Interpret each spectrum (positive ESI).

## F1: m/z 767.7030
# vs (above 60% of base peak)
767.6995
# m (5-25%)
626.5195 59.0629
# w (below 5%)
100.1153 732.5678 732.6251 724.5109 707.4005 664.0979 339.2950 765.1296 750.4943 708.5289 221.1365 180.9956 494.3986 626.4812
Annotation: Not annotated. Retention time: 569 s.

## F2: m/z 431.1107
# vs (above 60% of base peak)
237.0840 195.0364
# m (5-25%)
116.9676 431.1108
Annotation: Unknown. Retention time: 524 s.

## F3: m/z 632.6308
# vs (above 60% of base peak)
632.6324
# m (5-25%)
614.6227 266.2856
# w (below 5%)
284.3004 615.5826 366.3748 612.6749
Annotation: Ion formula C42H82NO2+; adduct and structure open. Retention time: 521 s.
Annotated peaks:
266.2856 C18H36N+
366.3748 C24H48NO+
614.6227 C42H80NO+ loss of H2O
632.6324 precursor

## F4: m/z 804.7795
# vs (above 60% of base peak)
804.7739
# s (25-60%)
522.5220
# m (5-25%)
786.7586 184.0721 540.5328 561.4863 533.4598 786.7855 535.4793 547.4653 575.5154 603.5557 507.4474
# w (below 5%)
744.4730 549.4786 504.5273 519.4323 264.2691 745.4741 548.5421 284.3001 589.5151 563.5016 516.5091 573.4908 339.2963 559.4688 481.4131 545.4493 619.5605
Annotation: No annotation. Retention time: 591 s.

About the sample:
Organism or sample type: Homo sapiens
Run details: strain: Huh-7; material: cultured liver cells; method: positive mode QTOF
Title: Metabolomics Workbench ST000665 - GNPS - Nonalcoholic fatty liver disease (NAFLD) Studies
